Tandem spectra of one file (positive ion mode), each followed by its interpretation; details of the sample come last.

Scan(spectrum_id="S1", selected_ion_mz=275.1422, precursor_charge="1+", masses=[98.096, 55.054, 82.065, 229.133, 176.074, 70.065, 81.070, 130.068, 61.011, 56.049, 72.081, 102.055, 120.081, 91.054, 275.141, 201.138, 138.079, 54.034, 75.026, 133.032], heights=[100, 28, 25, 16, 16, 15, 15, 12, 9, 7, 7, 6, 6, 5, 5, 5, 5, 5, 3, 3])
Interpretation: C12H23N2O3S+; most likely C12H22N2O3S as [M+H]+. No structure assigned. (p = 0.79). RT = 1.6 min Energy setting: 50.
Annotated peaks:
275.141: C12H23N2O3S+ (precursor)
176.074: C7H14NO2S+ (C5H9NO lost)
130.068: C6H12NS+
120.081: C8H10N+
102.055: C4H8NO2+
98.096: C6H12N+
91.054: C7H7+
82.065: C5H8N+
81.070: C6H9+
72.081: C4H10N+
70.065: C4H8N+
61.011: C2H5S+
56.049: C3H6N+
55.054: C4H7+
54.034: C3H4N+

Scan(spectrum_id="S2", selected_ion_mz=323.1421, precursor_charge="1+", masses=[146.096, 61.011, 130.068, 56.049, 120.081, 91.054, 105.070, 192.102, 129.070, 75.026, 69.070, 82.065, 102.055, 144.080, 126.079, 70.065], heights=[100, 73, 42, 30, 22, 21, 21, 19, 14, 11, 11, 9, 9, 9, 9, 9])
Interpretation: C16H23N2O3S+; most likely C16H22N2O3S as [M+H]+. No structure assigned. Class: Carboxylic acids and derivatives. (p = 0.76). RT = 1.6 min Energy setting: 50.
Annotated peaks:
192.102: C11H14NO2+
146.096: C10H12N+
144.080: C10H10N+
130.068: C6H12NS+
129.070: C10H9+
120.081: C8H10N+
105.070: C8H9+
102.055: C4H8NO2+
91.054: C7H7+
82.065: C5H8N+
75.026: C3H7S+
70.065: C4H8N+
69.070: C5H9+
61.011: C2H5S+
56.049: C3H6N+

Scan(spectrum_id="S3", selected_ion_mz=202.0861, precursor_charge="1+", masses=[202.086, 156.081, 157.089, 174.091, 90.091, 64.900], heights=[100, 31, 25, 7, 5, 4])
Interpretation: C12H12NO2+; most likely C12H11NO2 as [M+H]+. No structure assigned. (p = 0.98). RT = 1.6 min Energy setting: 50.
Annotated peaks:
202.086: C12H12NO2+ (precursor)
174.091: C11H12NO+ (CO lost)
157.089: C11H11N+•
156.081: C11H10N+ (CH2O2 lost)
Structure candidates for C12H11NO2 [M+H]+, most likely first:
2-quinolin-6-ylpropanoic acid, CC(C(=O)O)c1ccc2ncccc2c1 0.15
none of these 0.85

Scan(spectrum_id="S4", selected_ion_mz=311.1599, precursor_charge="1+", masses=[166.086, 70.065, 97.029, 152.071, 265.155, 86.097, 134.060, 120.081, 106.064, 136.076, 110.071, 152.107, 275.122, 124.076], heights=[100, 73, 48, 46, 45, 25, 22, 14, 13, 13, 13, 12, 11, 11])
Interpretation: C15H23N2O5+; most likely C15H22N2O5 as [M+H]+. No structure assigned. (p = 0.86). RT = 1.6 min Energy setting: 50.
Annotated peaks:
265.155: C14H21N2O3+ (CH2O2 lost)
166.086: C9H12NO2+
152.107: C9H14NO+
152.071: C8H10NO2+
136.076: C8H10NO+
134.060: C8H8NO+
124.076: C7H10NO+
120.081: C8H10N+
106.064: C7H8N+
97.029: C5H5O2+
86.097: C5H12N+
70.065: C4H8N+

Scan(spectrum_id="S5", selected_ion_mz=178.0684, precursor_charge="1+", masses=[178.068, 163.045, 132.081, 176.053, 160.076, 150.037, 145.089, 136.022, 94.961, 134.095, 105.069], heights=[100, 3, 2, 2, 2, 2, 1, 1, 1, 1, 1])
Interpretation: The ion is C10H12NS+. (p = 0.98). RT = 1.6 min Energy setting: 50.
Annotated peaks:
178.068: C10H12NS+ (precursor)
163.045: C9H9NS+•
150.037: C8H8NS+ (C2H4 lost)
145.089: C10H11N+•
136.022: C7H6NS+ (C3H6 lost)
132.081: C9H10N+ (CH2S lost)
105.069: C8H9+ (C2H3NS lost)

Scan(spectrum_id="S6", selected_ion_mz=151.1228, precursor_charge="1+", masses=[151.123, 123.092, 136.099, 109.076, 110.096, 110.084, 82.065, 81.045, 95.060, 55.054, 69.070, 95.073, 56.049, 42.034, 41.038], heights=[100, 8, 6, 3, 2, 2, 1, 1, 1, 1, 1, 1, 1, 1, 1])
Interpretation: The ion is C9H15N2+. (p = 0.99). RT = 1.6 min Energy setting: 50.
Annotated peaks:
151.123: C9H15N2+ (precursor)
136.099: C8H12N2+•
123.092: C7H11N2+ (C2H4 lost)
110.096: C7H12N+ (C2H3N lost)
109.076: C6H9N2+ (C3H6 lost)
95.060: C5H7N2+ (C4H8 lost)
82.065: C5H8N+ (C4H7N lost)
81.045: C4H5N2+ (C5H10 lost)
69.070: C5H9+ (C4H6N2 lost)
56.049: C3H6N+ (C6H9N lost)
55.054: C4H7+ (C5H8N2 lost)
42.034: C2H4N+
41.038: C3H5+

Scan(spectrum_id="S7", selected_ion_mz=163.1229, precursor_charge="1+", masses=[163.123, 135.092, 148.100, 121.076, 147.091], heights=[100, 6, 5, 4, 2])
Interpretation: The ion is C10H15N2+. (p = 1.00). RT = 1.6 min Energy setting: 50.
Annotated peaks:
163.123: C10H15N2+ (precursor)
148.100: C9H12N2+•
147.091: C9H11N2+ (CH4 lost)
135.092: C8H11N2+ (C2H4 lost)
121.076: C7H9N2+ (C3H6 lost)

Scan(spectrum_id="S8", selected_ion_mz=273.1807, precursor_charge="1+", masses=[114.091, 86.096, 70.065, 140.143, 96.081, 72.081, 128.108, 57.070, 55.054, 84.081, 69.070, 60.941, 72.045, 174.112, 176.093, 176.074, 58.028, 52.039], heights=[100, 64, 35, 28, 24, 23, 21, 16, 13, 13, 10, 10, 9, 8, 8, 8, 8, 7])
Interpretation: C13H25N2O4+; most likely C13H24N2O4 as [M+H]+. No structure assigned. (p = 0.88). RT = 1.6 min Energy setting: 50.
Annotated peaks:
174.112: C8H16NO3+ (C5H9NO lost)
140.143: C9H18N+
128.108: C7H14NO+
114.091: C6H12NO+
96.081: C6H10N+
86.096: C5H12N+
84.081: C5H10N+
72.081: C4H10N+
72.045: C3H6NO+
70.065: C4H8N+
69.070: C5H9+
58.028: C2H4NO+
57.070: C4H9+
55.054: C4H7+

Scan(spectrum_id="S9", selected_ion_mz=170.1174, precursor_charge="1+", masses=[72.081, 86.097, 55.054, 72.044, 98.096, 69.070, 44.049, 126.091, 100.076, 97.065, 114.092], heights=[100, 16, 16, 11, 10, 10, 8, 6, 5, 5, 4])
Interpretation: The ion is C9H16NO2+. (p = 0.99). RT = 1.6 min Energy setting: 50.
Annotated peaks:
126.091: C7H12NO+ (C2H4O lost)
114.092: C6H12NO+ (C3H4O lost)
100.076: C5H10NO+ (C4H6O lost)
98.096: C6H12N+ (C3H4O2 lost)
97.065: C6H9O+ (C3H7NO lost)
86.097: C5H12N+ (C4H4O2 lost)
72.081: C4H10N+ (C5H6O2 lost)
72.044: C3H6NO+ (C6H10O lost)
69.070: C5H9+
55.054: C4H7+
44.049: C2H6N+

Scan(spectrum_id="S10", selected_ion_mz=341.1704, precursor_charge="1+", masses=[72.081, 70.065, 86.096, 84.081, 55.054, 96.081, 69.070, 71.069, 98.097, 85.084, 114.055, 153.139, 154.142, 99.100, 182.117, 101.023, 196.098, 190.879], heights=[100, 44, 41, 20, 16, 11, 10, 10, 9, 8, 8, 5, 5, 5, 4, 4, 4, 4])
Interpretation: Best ion formula, uncertain: C16H25N2O6+. (p = 0.70). RT = 1.6 min Energy setting: 50.
Annotated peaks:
182.117: C10H16NO2+
153.139: C9H17N2+
114.055: C5H8NO2+
101.023: C4H5O3+
98.097: C6H12N+
96.081: C6H10N+
86.096: C5H12N+
84.081: C5H10N+
72.081: C4H10N+
70.065: C4H8N+
69.070: C5H9+
55.054: C4H7+

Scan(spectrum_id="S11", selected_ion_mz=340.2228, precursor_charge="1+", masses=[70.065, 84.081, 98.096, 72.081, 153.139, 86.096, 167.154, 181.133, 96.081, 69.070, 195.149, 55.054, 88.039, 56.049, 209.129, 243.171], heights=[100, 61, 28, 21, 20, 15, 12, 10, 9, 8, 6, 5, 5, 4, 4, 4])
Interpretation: C17H30N3O4+; most likely C17H29N3O4 as [M+H]+. No structure assigned. (p = 0.87). RT = 1.7 min Energy setting: 50.
Annotated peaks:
195.149: C11H19N2O+
181.133: C10H17N2O+
167.154: C10H19N2+
153.139: C9H17N2+
98.096: C6H12N+
96.081: C6H10N+
88.039: C3H6NO2+
86.096: C5H12N+
84.081: C5H10N+
72.081: C4H10N+
70.065: C4H8N+
69.070: C5H9+
56.049: C3H6N+
55.054: C4H7+

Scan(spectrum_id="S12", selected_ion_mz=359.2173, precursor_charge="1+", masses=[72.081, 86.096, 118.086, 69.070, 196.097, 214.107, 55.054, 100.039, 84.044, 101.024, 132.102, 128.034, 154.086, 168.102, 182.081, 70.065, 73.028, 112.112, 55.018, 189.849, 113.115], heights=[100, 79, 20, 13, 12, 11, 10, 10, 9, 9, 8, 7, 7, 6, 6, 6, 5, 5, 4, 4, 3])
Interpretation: C17H31N2O6+; most likely C17H30N2O6 as [M+H]+. No structure assigned. (p = 0.98). RT = 1.7 min Energy setting: 50.
Annotated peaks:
214.107: C10H16NO4+
196.097: C10H14NO3+
182.081: C9H12NO3+
168.102: C9H14NO2+
154.086: C8H12NO2+
132.102: C6H14NO2+
128.034: C5H6NO3+
118.086: C5H12NO2+
112.112: C7H14N+
101.024: C4H5O3+
100.039: C4H6NO2+
86.096: C5H12N+
84.044: C4H6NO+
73.028: C3H5O2+
72.081: C4H10N+
70.065: C4H8N+
69.070: C5H9+
55.054: C4H7+

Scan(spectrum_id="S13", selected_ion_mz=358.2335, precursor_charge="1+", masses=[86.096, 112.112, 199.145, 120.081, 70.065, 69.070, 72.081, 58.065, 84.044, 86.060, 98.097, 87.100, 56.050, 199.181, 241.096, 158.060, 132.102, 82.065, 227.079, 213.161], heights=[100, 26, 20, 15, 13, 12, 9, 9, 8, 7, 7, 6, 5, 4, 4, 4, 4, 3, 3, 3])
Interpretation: C17H32N3O5+; most likely C17H31N3O5 as [M+H]+. No structure assigned. (p = 0.97). RT = 1.7 min Energy setting: 50.
Annotated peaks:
199.181: C11H23N2O+
199.145: C10H19N2O2+
120.081: C8H10N+
112.112: C7H14N+
98.097: C6H12N+
86.096: C5H12N+
86.060: C4H8NO+
84.044: C4H6NO+
72.081: C4H10N+
70.065: C4H8N+
69.070: C5H9+
58.065: C3H8N+
56.050: C3H6N+

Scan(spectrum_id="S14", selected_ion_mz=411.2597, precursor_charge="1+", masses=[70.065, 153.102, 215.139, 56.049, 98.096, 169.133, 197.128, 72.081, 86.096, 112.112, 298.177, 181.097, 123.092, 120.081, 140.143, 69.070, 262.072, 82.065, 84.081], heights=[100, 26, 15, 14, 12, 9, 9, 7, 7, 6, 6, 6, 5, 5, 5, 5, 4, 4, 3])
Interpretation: C20H35N4O5+; most likely C20H34N4O5 as [M+H]+. No structure assigned. (p = 0.94). RT = 1.7 min Energy setting: 50.
Annotated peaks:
215.139: C10H19N2O3+
197.128: C10H17N2O2+
181.097: C9H13N2O2+
169.133: C9H17N2O+
153.102: C8H13N2O+
140.143: C9H18N+
123.092: C7H11N2+
120.081: C8H10N+
112.112: C7H14N+
98.096: C6H12N+
86.096: C5H12N+
72.081: C4H10N+
70.065: C4H8N+
69.070: C5H9+
56.049: C3H6N+

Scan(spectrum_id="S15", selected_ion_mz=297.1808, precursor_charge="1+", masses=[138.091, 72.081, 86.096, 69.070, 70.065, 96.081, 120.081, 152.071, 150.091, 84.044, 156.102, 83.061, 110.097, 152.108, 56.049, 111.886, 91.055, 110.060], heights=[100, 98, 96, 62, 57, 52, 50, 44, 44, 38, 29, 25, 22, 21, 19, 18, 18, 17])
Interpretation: Best ion formula, uncertain: C15H25N2O4+. (p = 0.84). RT = 1.7 min Energy setting: 50.
Annotated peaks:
156.102: C8H14NO2+
152.071: C8H10NO2+
150.091: C9H12NO+
138.091: C8H12NO+
120.081: C8H10N+
110.097: C7H12N+
110.060: C6H8NO+
96.081: C6H10N+
91.055: C7H7+
86.096: C5H12N+
84.044: C4H6NO+
83.061: C4H7N2+
72.081: C4H10N+
70.065: C4H8N+
69.070: C5H9+
56.049: C3H6N+

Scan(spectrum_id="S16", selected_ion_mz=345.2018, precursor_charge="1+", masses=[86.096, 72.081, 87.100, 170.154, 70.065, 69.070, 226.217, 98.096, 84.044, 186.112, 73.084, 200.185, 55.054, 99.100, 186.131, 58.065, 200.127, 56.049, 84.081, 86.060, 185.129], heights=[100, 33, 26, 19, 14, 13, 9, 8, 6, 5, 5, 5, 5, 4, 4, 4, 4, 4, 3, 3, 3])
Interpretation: C16H29N2O6+; most likely C16H28N2O6 as [M+H]+. No structure assigned. Class: Carboxylic acids and derivatives. (p = 0.97). RT = 1.7 min Energy setting: 50.
Annotated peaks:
226.217: C14H28NO+
186.112: C9H16NO3+
170.154: C10H20NO+
98.096: C6H12N+
86.096: C5H12N+
84.044: C4H6NO+
72.081: C4H10N+
70.065: C4H8N+
69.070: C5H9+
58.065: C3H8N+
55.054: C4H7+

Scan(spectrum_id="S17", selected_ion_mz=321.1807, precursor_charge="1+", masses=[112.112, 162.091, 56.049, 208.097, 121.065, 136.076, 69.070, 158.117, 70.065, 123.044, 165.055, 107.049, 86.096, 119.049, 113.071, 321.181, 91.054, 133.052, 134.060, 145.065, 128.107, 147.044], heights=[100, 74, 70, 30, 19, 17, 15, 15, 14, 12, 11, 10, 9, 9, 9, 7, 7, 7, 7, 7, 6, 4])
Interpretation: C17H25N2O4+; most likely C17H24N2O4 as [M+H]+. No structure assigned. (p = 0.86). RT = 1.7 min Energy setting: 50.
Annotated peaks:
321.181: C17H25N2O4+ (precursor)
208.097: C11H14NO3+
165.055: C9H9O3+
162.091: C10H12NO+
158.117: C8H16NO2+
147.044: C9H7O2+
145.065: C10H9O+
136.076: C8H10NO+
134.060: C8H8NO+
128.107: C7H14NO+
123.044: C7H7O2+
121.065: C8H9O+
119.049: C8H7O+
113.071: C5H9N2O+
112.112: C7H14N+
107.049: C7H7O+
91.054: C7H7+
86.096: C5H12N+
70.065: C4H8N+
69.070: C5H9+
56.049: C3H6N+

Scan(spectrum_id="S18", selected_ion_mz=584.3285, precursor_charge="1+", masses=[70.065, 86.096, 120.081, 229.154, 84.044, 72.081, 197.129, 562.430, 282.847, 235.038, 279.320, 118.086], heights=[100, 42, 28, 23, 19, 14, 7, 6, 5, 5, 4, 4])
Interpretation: Formula C27H45N5O9 ([M+H]+), rings plus double bonds: 8. No structure assigned. RT = 1.7 min Energy setting: 50.
Annotated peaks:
229.154: C11H21N2O3+
197.129: C10H17N2O2+
120.081: C8H10N+
118.086: C5H12NO2+
86.096: C5H12N+
84.044: C4H6NO+
72.081: C4H10N+
70.065: C4H8N+

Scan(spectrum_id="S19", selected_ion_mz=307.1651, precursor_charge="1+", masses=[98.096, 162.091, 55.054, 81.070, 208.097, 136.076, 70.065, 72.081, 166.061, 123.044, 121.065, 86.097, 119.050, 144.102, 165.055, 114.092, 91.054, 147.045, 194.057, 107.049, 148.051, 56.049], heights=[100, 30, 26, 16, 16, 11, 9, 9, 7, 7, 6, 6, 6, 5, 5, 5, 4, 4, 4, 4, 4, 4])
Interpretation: C16H23N2O4+; most likely C16H22N2O4 as [M+H]+. No structure assigned. (p = 0.93). RT = 1.7 min Energy setting: 50.
Annotated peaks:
208.097: C11H14NO3+ (C5H9NO lost)
165.055: C9H9O3+
162.091: C10H12NO+
147.045: C9H7O2+
144.102: C7H14NO2+
136.076: C8H10NO+
123.044: C7H7O2+
121.065: C8H9O+
119.050: C8H7O+
114.092: C6H12NO+
98.096: C6H12N+
91.054: C7H7+
86.097: C5H12N+
81.070: C6H9+
72.081: C4H10N+
70.065: C4H8N+
55.054: C4H7+

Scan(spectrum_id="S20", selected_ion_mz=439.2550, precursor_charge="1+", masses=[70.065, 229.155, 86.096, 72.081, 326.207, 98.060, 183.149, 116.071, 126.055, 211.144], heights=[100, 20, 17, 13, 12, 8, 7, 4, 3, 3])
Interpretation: C21H35N4O6+; most likely C21H34N4O6 as [M+H]+. No structure assigned. (p = 0.99). RT = 1.7 min Energy setting: 50.
Annotated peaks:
326.207: C16H28N3O4+
229.155: C11H21N2O3+
183.149: C10H19N2O+
98.060: C5H8NO+
86.096: C5H12N+
72.081: C4H10N+
70.065: C4H8N+

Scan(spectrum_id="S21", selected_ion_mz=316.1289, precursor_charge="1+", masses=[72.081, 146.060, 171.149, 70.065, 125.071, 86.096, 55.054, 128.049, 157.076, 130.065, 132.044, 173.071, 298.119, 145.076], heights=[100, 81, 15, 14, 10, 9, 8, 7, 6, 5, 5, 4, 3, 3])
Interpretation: Best ion formula, uncertain: C16H18N3O4+. (p = 0.75). RT = 1.7 min Energy setting: 50.
Annotated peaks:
173.071: C10H9N2O+
157.076: C10H9N2+
146.060: C9H8NO+
132.044: C8H6NO+
130.065: C9H8N+
128.049: C9H6N+
125.071: C6H9N2O+
86.096: C5H12N+
72.081: C4H10N+
70.065: C4H8N+
55.054: C4H7+
Structure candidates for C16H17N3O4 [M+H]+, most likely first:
Asperochramide D, O=C1NC(CC2(O)C(=O)Nc3ccccc32)C(=O)N2CCCC12 0.19
none of these 0.81

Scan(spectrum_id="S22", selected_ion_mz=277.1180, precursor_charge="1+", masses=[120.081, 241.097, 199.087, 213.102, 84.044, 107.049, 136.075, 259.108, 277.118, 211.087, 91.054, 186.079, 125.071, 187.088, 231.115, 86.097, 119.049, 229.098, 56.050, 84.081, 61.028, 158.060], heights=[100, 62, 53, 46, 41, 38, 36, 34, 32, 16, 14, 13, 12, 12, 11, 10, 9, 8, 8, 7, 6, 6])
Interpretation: The ion is C14H17N2O4+. (p = 0.98). RT = 1.7 min Energy setting: 50.
Annotated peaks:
277.118: C14H17N2O4+ (precursor)
259.108: C14H15N2O3+ (H2O lost)
241.097: C14H13N2O2+ (2 H2O lost)
229.098: C13H13N2O2+ (CH4O2 lost)
213.102: C13H13N2O+ (CH2O2 + H2O lost)
211.087: C13H11N2O+ (CH6O3 lost)
199.087: C12H11N2O+ (C2H6O3 lost)
186.079: C11H10N2O+•
158.060: C10H8NO+
136.075: C8H10NO+
125.071: C6H9N2O+
120.081: C8H10N+
119.049: C8H7O+
107.049: C7H7O+
91.054: C7H7+
86.097: C5H12N+
84.081: C5H10N+
84.044: C4H6NO+
61.028: C2H5O2+
56.050: C3H6N+

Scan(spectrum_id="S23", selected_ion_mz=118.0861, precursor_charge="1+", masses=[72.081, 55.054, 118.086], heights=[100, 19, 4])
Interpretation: The ion is C5H12NO2+. Class: Carboxylic acids and derivatives. (p = 1.00). RT = 1.7 min Energy setting: 50.
Annotated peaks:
118.086: C5H12NO2+ (precursor)
72.081: C4H10N+ (CH2O2 lost)
55.054: C4H7+ (CH5NO2 lost)

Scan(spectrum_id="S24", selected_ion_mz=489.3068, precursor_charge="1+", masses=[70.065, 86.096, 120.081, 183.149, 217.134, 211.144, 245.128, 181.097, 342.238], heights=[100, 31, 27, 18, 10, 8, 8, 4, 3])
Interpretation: C26H41N4O5+; most likely C26H40N4O5 as [M+H]+. No structure assigned. (p = 0.99). RT = 1.7 min Energy setting: 50.
Annotated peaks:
245.128: C14H17N2O2+
217.134: C13H17N2O+
211.144: C11H19N2O2+
183.149: C10H19N2O+
120.081: C8H10N+
86.096: C5H12N+
70.065: C4H8N+
Structure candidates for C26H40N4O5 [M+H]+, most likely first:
CCC(C)C(NC(=O)C(NC(=O)C1CCCN1C(=O)C(N)Cc1ccccc1)C(C)CC)C(=O)O (in silico) 0.08
CCC(C)C(NC(=O)C1CCCN1C(=O)C(N)Cc1ccccc1)C(=O)NC(CC(C)C)C(=O)O (in silico) 0.04
CCC(C)C(NC(=O)C(CC(C)C)NC(=O)C1CCCN1C(=O)C(N)Cc1ccccc1)C(=O)O (in silico) 0.03
none of these 0.85

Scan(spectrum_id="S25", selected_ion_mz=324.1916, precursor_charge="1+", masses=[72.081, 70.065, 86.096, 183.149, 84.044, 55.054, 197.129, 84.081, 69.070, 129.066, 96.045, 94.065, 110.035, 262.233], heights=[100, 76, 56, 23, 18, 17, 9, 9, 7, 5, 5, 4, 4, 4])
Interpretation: Best ion formula, uncertain: C16H26N3O4+. (p = 0.53). RT = 1.7 min Energy setting: 50.
Annotated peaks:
197.129: C10H17N2O2+
183.149: C10H19N2O+
129.066: C5H9N2O2+
96.045: C5H6NO+
94.065: C6H8N+
86.096: C5H12N+
84.081: C5H10N+
84.044: C4H6NO+
72.081: C4H10N+
70.065: C4H8N+
69.070: C5H9+
55.054: C4H7+

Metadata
Source: Escherichia coli
Instrument: Thermo Orbitrap Exploris 240
Strain: clinical isolate
Dose: 4x MIC
Time: 2 h
Material: culture supernatant
Data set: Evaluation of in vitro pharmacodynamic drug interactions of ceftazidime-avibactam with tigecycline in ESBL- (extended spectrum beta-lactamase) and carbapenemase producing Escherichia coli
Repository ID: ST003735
